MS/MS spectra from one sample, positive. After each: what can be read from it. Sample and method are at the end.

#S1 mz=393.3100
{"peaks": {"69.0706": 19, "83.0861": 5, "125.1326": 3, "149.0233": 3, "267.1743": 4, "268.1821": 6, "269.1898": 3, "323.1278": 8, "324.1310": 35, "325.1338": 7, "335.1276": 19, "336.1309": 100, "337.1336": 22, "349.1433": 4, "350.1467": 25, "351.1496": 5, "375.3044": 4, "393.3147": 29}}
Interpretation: Unknown. RT 60.1 min.

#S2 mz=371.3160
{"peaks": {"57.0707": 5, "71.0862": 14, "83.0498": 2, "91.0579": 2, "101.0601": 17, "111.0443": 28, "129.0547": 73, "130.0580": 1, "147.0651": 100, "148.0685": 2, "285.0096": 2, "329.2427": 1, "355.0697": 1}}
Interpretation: Putatively Di(2-ethylhexyl) adipate (C22H42O4, [M+H]+): CCCCC(CC)COC(=O)CCCCC(=O)OCC(CC)CCCC. Compound class: Lipids and lipid-like molecules / Fatty Acyls. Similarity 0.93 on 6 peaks. RT 63.0 min.
Fragment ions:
  147.0651 C6H11O4+
  129.0547 C6H9O3+
  111.0443 C6H7O2+
  101.0601 C5H9O2+
  71.0862 C5H11+
  57.0707 C4H9+ (*CCCC)

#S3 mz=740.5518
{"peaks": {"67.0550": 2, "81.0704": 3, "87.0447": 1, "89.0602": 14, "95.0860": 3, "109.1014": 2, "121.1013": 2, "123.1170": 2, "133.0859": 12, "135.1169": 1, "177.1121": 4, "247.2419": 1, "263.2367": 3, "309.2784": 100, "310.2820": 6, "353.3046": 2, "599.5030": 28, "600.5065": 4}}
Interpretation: Ion C38H78NO12+, likely [M+NH4]+ of C38H74O12; structure open. Likely class: Fatty Acyls. RT 60.3 min.
Fragment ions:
  309.2784 C20H37O2+
  133.0859 C6H13O3+
  89.0602 C4H9O2+
Possible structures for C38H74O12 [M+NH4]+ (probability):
  CCCCCCCCC=CCCCCCCCC(=O)OCCOCCOCCOCCOCCOCCOCCOCCOCCOCCO (in silico): 22%
  not listed: 78%

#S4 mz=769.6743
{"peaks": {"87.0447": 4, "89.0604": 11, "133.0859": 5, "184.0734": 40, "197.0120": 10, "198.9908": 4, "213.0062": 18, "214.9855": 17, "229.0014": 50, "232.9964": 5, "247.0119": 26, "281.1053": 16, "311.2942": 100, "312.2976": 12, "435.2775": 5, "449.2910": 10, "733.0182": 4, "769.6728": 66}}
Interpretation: No confident match or formula. RT 61.6 min.

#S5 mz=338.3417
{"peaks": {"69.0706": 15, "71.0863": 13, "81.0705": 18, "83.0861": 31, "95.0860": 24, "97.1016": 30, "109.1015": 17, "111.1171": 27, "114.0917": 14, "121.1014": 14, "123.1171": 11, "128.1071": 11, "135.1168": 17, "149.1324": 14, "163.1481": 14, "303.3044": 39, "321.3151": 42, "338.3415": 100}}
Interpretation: FA 22:1 amide, C22H43NO, [M+H]+ (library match). (fatty acid amide). RT 65.4 min.
Fragment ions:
  338.3415 C22H44NO+ precursor
  321.3151 C22H41O+ loss of NH3
  303.3044 C22H39+ loss of H2O + NH3
  163.1481 C12H19+
  149.1324 C11H17+
  135.1168 C10H15+
  128.1071 C7H14NO+
  123.1171 C9H15+
  121.1014 C9H13+
  114.0917 C6H12NO+
  111.1171 C8H15+
  109.1015 C8H13+
  97.1016 C7H13+
  95.0860 C7H11+
  83.0861 C6H11+
  81.0705 C6H9+
  71.0863 C5H11+
  69.0706 C5H9+

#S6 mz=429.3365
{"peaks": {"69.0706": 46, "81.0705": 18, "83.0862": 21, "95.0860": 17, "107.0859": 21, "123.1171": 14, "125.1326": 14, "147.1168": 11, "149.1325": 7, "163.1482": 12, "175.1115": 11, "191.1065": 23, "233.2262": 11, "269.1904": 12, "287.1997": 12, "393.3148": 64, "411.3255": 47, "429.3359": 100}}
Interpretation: Tentative: Ergosterol peroxide (C28H44O3, [M+H]+), C1CC(O)CC23C=CC4(OO2)C2CCC(C(C)C=CC(C)C(C)C)C2(C)CCC4C13C, or a close isomer. Compound class: Lipids and lipid-like molecules / Steroids and steroid derivatives. RT 62.4 min.
Fragment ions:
  429.3359 C28H45O3+ precursor
  411.3255 C28H43O2+ loss of H2O
  393.3148 C28H41O+ loss of 2 H2O
  269.1904 C19H25O+
  191.1065 C12H15O2+
  175.1115 C12H15O+
  163.1482 C12H19+
  149.1325 C11H17+
  147.1168 C11H15+
  123.1171 C9H15+
  107.0859 C8H11+
  95.0860 C7H11+
  83.0862 C6H11+
  81.0705 C6H9+
  69.0706 C5H9+

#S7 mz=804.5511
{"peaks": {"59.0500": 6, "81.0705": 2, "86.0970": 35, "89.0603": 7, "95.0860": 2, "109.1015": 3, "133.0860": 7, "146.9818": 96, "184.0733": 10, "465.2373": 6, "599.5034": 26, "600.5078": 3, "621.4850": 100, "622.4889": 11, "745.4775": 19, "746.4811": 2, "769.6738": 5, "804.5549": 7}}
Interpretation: Ion C44H80NNaO8P+, likely [M+Na]+ of C44H80NO8P; structure open. Likely class: Glycerophospholipids. RT 59.9 min.
Fragment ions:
  804.5549 C44H80NNaO8P+ precursor
  745.4775 C41H71NaO8P+ loss of C3H9N
  146.9818 C2H5NaO4P+
  86.0970 C5H12N+
  59.0500 C3H7O+

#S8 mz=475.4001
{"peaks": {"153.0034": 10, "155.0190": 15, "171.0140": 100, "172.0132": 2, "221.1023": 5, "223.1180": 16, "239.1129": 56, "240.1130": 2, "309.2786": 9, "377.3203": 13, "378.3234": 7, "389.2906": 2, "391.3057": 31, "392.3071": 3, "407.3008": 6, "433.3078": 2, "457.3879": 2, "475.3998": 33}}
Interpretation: No confident match or formula. RT 61.1 min.

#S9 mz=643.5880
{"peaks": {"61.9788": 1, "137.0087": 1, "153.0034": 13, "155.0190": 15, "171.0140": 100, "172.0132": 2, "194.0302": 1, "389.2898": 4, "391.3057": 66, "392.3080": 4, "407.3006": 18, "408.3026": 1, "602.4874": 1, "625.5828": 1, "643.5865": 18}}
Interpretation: No confident match or formula. RT 67.5 min.

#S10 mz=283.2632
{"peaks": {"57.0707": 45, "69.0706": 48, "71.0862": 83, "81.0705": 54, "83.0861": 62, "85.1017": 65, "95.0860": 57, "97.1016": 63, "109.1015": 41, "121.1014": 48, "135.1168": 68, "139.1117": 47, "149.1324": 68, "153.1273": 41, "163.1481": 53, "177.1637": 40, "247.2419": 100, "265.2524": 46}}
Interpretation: The ion is C18H35O2+. RT 60.6 min.
Fragment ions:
  265.2524 C18H33O+ loss of H2O
  247.2419 C18H31+ loss of 2 H2O
  153.1273 C10H17O+
  149.1324 C11H17+
  139.1117 C9H15O+
  135.1168 C10H15+
  121.1014 C9H13+
  109.1015 C8H13+
  97.1016 C7H13+
  95.0860 C7H11+
  85.1017 C6H13+
  83.0861 C6H11+
  81.0705 C6H9+
  71.0862 C5H11+
  69.0706 C5H9+
  57.0707 C4H9+

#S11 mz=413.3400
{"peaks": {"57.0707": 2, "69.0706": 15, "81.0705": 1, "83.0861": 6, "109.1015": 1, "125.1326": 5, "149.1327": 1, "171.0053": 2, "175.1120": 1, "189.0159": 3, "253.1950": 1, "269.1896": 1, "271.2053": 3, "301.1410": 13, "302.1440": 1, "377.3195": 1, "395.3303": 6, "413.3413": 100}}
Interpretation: The ion is C28H45O2+. RT 63.2 min.
Fragment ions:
  413.3413 C28H45O2+ precursor
  395.3303 C28H43O+ loss of H2O
  377.3195 C28H41+ loss of 2 H2O
  271.2053 C19H27O+
  269.1896 C19H25O+
  253.1950 C19H25+
  175.1120 C12H15O+
  149.1327 C11H17+
  125.1326 C9H17+
  109.1015 C8H13+
  83.0861 C6H11+
  81.0705 C6H9+
  69.0706 C5H9+
  57.0707 C4H9+
Possible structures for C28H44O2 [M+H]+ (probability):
  1alpha-hydroxyvitamin D2, C=C1C(=CC=C2CCCC3(C)C2CCC3C(C)C=CC(C)C(C)C)CC(O)CC1O: 5%
  5,6-Epoxyergosterol, CC(C)C(C)C=CC(C)C1CCC2C3=CC4OC45CC(O)CCC5(C)C3CCC21C: 5%
  not listed: 90%

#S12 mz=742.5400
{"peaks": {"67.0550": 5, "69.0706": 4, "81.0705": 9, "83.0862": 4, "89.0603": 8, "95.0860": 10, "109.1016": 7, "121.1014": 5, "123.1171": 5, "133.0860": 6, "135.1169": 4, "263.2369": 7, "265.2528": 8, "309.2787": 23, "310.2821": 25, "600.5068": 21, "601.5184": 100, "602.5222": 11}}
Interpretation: PE 36:3, C41H76NO8P, [M+H]+; phosphatidylethanolamine by its class-specific fragments. Only the total of carbons and double bonds is known. RT 59.6 min.
Fragment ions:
  601.5184 C39H69O4+
  309.2787 C20H37O2+
  265.2528 C18H33O+
  263.2369 C18H31O+
  135.1169 C10H15+
  123.1171 C9H15+
  121.1014 C9H13+
  109.1016 C8H13+
  95.0860 C7H11+
  83.0862 C6H11+
  81.0705 C6H9+
  67.0550 C5H7+

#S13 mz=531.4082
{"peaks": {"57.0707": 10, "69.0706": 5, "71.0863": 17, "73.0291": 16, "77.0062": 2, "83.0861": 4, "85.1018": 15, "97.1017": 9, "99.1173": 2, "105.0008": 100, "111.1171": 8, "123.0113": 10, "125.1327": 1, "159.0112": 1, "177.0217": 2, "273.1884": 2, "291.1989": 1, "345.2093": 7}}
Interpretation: [M+H]+ of C30H58O5S; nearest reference CCCCCCCCCCCCOC(=O)CCSCCC(=O)OCCCCCCC(O)CCCCC, or a close isomer. Chain isomers are possible. Compound class: Organic acids and derivatives > Carboxylic acids and derivatives. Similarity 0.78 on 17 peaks. RT 62.1 min.
Fragment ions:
  345.2093 C18H33O4S+
  291.1989 C15H31O3S+
  273.1884 C15H29O2S+
  177.0217 C6H9O4S+
  159.0112 C6H7O3S+
  125.1327 C9H17+
  123.0113 C3H7O3S+
  111.1171 C8H15+
  105.0008 C3H5O2S+
  99.1173 C7H15+
  97.1017 C7H13+
  85.1018 C6H13+
  83.0861 C6H11+
  77.0062 C2H5OS+
  73.0291 C3H5O2+
  71.0863 C5H11+

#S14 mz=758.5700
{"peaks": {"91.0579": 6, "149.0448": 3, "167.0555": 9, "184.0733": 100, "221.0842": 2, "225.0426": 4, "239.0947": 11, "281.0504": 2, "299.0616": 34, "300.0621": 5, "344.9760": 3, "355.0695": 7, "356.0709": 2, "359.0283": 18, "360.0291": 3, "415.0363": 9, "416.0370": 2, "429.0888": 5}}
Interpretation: Level 3: PC 34:2 | C42H80NO8P | [M+H]+. RT 65.7 min.
Fragment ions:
  239.0947 C15H13NO2+•
  184.0733 C5H15NO4P+

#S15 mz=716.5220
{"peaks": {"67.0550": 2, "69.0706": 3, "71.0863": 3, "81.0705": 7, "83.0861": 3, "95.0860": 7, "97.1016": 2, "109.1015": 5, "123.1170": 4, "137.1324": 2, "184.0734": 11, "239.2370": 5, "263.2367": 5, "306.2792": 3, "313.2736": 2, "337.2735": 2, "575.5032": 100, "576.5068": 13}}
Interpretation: The ion is C39H75NO8P+. Likely class: Glycerophospholipids. RT 67.9 min.
Fragment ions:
  575.5032 C37H67O4+
  263.2367 C18H31O+
  239.2370 C16H31O+
  184.0734 C5H15NO4P+
  123.1170 C9H15+
  109.1015 C8H13+
  95.0860 C7H11+
  81.0705 C6H9+

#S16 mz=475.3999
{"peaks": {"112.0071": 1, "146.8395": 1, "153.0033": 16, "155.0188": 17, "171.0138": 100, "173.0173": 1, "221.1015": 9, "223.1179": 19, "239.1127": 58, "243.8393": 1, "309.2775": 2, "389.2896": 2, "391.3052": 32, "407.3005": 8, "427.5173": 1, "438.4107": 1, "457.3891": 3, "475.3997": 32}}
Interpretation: Unassigned. RT 62.9 min.

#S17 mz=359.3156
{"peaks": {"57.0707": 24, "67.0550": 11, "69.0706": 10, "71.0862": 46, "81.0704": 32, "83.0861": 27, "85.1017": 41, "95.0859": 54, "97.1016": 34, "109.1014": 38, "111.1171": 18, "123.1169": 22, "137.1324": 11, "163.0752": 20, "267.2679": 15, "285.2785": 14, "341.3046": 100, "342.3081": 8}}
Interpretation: Lipid MG 18:0 (C21H42O4, [M+H]+), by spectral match. Branching and the place of the chain on the backbone are not determined. Compound class: monoacylglycerol. RT 60.6 min.
Fragment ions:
  341.3046 C21H41O3+ loss of H2O
  285.2785 C18H37O2+ loss of C3H6O2
  267.2679 C18H35O+ loss of C3H8O3
  137.1324 C10H17+
  123.1169 C9H15+
  111.1171 C8H15+
  109.1014 C8H13+
  97.1016 C7H13+
  95.0859 C7H11+
  85.1017 C6H13+
  83.0861 C6H11+
  81.0704 C6H9+
  71.0862 C5H11+
  69.0706 C5H9+
  67.0550 C5H7+
  57.0707 C4H9+

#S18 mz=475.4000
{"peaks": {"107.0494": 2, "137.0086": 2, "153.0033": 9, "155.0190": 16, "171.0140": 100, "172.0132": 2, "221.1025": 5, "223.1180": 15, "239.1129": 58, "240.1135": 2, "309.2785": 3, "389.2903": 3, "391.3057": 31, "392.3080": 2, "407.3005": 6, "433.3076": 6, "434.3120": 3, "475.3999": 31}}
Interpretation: Unknown. RT 62.2 min.

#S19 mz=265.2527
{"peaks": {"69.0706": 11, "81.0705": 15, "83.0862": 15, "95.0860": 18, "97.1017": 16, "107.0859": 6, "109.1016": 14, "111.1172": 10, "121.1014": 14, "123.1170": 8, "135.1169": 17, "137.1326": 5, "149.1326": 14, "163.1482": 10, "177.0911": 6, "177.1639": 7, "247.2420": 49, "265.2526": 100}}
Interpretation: The ion is C18H33O+. Likely class: Fatty Acyls. RT 60.7 min.
Fragment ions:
  265.2526 C18H33O+ precursor
  247.2420 C18H31+ loss of H2O
  177.1639 C13H21+ loss of C5H12O
  163.1482 C12H19+
  149.1326 C11H17+
  137.1326 C10H17+
  135.1169 C10H15+
  123.1170 C9H15+
  121.1014 C9H13+
  111.1172 C8H15+
  109.1016 C8H13+
  107.0859 C8H11+
  97.1017 C7H13+
  95.0860 C7H11+
  83.0862 C6H11+
  81.0705 C6H9+
  69.0706 C5H9+

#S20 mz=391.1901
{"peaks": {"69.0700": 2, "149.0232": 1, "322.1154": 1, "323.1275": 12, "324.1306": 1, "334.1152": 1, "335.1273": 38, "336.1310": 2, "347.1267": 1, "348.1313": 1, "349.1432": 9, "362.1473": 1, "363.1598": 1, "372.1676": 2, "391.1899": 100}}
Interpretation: Ion C25H27O4+, likely [M+H]+ of C25H26O4; structure open. Likely class: Isoflavonoids. RT 60.0 min.
Fragment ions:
  391.1899 C25H27O4+ precursor
  349.1432 C22H21O4+ loss of C3H6
  335.1273 C21H19O4+ loss of C4H8
  323.1275 C20H19O4+ loss of C5H8
  69.0700 C5H9+

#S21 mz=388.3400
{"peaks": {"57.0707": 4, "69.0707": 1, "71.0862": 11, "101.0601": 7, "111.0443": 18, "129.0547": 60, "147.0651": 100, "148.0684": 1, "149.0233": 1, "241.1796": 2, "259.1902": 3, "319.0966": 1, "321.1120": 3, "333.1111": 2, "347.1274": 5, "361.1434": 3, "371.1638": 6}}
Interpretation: Best structure, with high confidence: Di(2-ethylhexyl) adipate, CCCCC(CC)COC(=O)CCCCC(=O)OCC(CC)CCCC (C22H42O4, [M+NH4]+). Likely class: Fatty Acyls. RT 62.9 min.
Fragment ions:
  147.0651 C6H11O4+
  129.0547 C6H9O3+
  111.0443 C6H7O2+
  101.0601 C5H9O2+
  71.0862 C5H11+
Possible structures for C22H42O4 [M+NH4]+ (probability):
  Di(2-ethylhexyl) adipate, CCCCC(CC)COC(=O)CCCCC(=O)OCC(CC)CCCC: 92%
  not listed: 8%

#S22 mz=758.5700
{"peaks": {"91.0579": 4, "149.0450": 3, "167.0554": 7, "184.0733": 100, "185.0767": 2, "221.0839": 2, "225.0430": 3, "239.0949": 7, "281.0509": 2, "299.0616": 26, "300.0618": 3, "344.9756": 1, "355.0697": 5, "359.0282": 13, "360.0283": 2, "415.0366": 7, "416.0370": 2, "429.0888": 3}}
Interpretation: Level 3: PC 34:2 | C42H80NO8P | [M+H]+. Sum composition; the individual chains are not resolved. RT 65.4 min.
Fragment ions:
  184.0733 C5H15NO4P+

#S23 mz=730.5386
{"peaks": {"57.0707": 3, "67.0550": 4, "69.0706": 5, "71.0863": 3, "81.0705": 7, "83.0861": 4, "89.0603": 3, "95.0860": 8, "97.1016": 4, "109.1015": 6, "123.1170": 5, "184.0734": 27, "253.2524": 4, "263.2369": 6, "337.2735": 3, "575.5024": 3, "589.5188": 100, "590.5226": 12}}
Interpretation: The ion is C40H77NO8P+. Likely class: Glycerophospholipids. RT 67.9 min.
Fragment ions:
  589.5188 C38H69O4+
  263.2369 C18H31O+
  253.2524 C17H33O+
  184.0734 C5H15NO4P+
  123.1170 C9H15+
  109.1015 C8H13+
  97.1016 C7H13+
  95.0860 C7H11+
  83.0861 C6H11+
  81.0705 C6H9+
  69.0706 C5H9+

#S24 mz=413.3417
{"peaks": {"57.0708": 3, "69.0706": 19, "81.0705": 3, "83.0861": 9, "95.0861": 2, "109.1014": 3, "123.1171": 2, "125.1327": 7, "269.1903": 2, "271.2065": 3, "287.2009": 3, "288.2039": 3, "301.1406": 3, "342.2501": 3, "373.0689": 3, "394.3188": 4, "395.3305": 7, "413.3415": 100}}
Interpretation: The ion is C28H45O2+. RT 61.7 min.
Fragment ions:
  413.3415 C28H45O2+ precursor
  395.3305 C28H43O+ loss of H2O
  287.2009 C19H27O2+
  271.2065 C19H27O+
  269.1903 C19H25O+
  125.1327 C9H17+
  123.1171 C9H15+
  109.1014 C8H13+
  95.0861 C7H11+
  83.0861 C6H11+
  81.0705 C6H9+
  69.0706 C5H9+
  57.0708 C4H9+

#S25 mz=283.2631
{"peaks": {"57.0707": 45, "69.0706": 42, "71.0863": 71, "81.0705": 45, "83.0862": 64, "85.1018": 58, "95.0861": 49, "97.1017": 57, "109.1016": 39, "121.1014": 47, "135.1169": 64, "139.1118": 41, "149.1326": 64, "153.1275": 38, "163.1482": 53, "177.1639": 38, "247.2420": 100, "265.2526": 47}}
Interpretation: The ion is C18H35O2+. RT 59.5 min.
Fragment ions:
  265.2526 C18H33O+ loss of H2O
  247.2420 C18H31+ loss of 2 H2O
  153.1275 C10H17O+
  149.1326 C11H17+
  139.1118 C9H15O+
  135.1169 C10H15+
  121.1014 C9H13+
  109.1016 C8H13+
  97.1017 C7H13+
  95.0861 C7H11+
  85.1018 C6H13+
  83.0862 C6H11+
  81.0705 C6H9+
  71.0863 C5H11+
  69.0706 C5H9+
  57.0707 C4H9+

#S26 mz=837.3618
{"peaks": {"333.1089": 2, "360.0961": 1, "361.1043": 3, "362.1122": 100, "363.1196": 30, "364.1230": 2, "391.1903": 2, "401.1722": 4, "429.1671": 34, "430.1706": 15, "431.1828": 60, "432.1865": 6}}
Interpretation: Not annotated. RT 60.9 min.

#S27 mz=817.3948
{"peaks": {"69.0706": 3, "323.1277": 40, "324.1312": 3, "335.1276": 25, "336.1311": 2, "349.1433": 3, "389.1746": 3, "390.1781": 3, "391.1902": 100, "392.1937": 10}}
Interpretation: Not annotated. RT 59.9 min.

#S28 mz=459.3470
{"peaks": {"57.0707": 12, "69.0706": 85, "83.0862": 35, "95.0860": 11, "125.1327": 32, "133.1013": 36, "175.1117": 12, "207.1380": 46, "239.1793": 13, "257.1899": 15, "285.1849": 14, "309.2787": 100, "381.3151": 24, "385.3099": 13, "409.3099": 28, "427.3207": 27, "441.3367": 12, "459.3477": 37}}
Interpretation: The ion is C29H47O4+. RT 60.7 min.
Fragment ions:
  459.3477 C29H47O4+ precursor
  441.3367 C29H45O3+ loss of H2O
  427.3207 C28H43O3+ loss of CH4O
  409.3099 C28H41O2+ loss of CH6O2
  385.3099 C26H41O2+ loss of C3H6O2
  381.3151 C27H41O+ loss of C2H6O3
  309.2787 C20H37O2+
  285.1849 C19H25O2+
  257.1899 C18H25O+
  239.1793 C18H23+
  207.1380 C13H19O2+
  175.1117 C12H15O+
  133.1013 C10H13+
  125.1327 C9H17+
  95.0860 C7H11+
  83.0862 C6H11+
  69.0706 C5H9+
  57.0707 C4H9+

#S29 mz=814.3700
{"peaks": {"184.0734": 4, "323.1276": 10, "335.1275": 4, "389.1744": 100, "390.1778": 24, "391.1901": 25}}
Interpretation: Unknown. RT 59.5 min.

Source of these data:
Organism: Aspergillus nidulans
MS platform: Q Exactive
Preparation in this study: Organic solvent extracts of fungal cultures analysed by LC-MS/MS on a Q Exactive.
Sample: extract: organic solvent extract; genotype: wild type; strain: FGSC A4
Study: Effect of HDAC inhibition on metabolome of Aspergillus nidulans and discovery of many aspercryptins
